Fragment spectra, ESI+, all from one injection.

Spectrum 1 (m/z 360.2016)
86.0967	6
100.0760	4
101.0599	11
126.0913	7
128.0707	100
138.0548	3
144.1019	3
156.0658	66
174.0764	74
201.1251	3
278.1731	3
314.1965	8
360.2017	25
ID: Likely formula C17H29NO7 ([M+H]+, ion C17H30NO7+). Class: Carboxylic acids and derivatives. Observed at 2.7 min.
Assigned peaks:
- 86.0967 C5H12N+
- 100.0760 C5H10NO+
- 101.0599 C5H9O2+
- 126.0913 C7H12NO+
- 128.0707 C6H10NO2+
- 156.0658 C7H10NO3+
- 174.0764 C7H12NO4+ (loss of C10H18O3)
- 314.1965 C16H28NO5+ (loss of CH2O2)
- 360.2017 C17H30NO7+ precursor

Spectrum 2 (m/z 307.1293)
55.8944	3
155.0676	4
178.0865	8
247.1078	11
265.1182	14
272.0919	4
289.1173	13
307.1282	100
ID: Composition C15H19N2O5+; not identified further. Observed at 2.7 min.
Assigned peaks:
- 178.0865 C10H12NO2+ (loss of C5H7NO3)
- 247.1078 C13H15N2O3+ (loss of C2H4O2)
- 265.1182 C13H17N2O4+ (loss of C2H2O)
- 272.0919 C15H14NO4+ (loss of H2O + NH3)
- 307.1282 C15H19N2O5+ precursor

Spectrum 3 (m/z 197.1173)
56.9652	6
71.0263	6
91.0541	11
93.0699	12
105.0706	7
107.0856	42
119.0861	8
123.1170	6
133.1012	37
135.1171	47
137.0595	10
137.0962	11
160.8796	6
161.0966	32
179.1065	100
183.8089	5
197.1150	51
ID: Loliolide, C11H16O3, [M+H]+, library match (level 2). SMILES CC1(C)CC(O)CC2(C)OC(=O)C=C12. Observed at 2.7 min.
Assigned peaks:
- 91.0541 C7H7+ (loss of C4H10O3)
- 93.0699 C7H9+ (loss of C4H8O3)
- 105.0706 C8H9+ (loss of C3H8O3)
- 107.0856 C8H11+ (loss of C3H6O3)
- 119.0861 C9H11+ (loss of C2H6O3)
- 123.1170 C9H15+ (loss of C2H2O3)
- 133.1012 C10H13+ (loss of CH2O2 + H2O)
- 135.1171 C10H15+ (loss of CH2O3)
- 137.0595 C8H9O2+ (loss of C3H8O)
- 137.0962 C9H13O+ (loss of C2H4O2)
- 161.0966 C11H13O+ (loss of 2 H2O)
- 179.1065 C11H15O2+ (loss of H2O)

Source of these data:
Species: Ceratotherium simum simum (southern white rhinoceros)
Mass spectrometer: Q Exactive
Preparation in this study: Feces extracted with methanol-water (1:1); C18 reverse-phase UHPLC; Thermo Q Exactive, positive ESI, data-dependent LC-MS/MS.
Sample: sex: female; latitude and longitude as deposited: 32.88 N, 117.23 W; health: healthy; extract: methanol-water (1:1); material: feces; setting: zoo; method: C18 reverse phase, positive ESI, Q Exactive
Dataset: SD Zoo - Rhino fecal samples 2019
Repository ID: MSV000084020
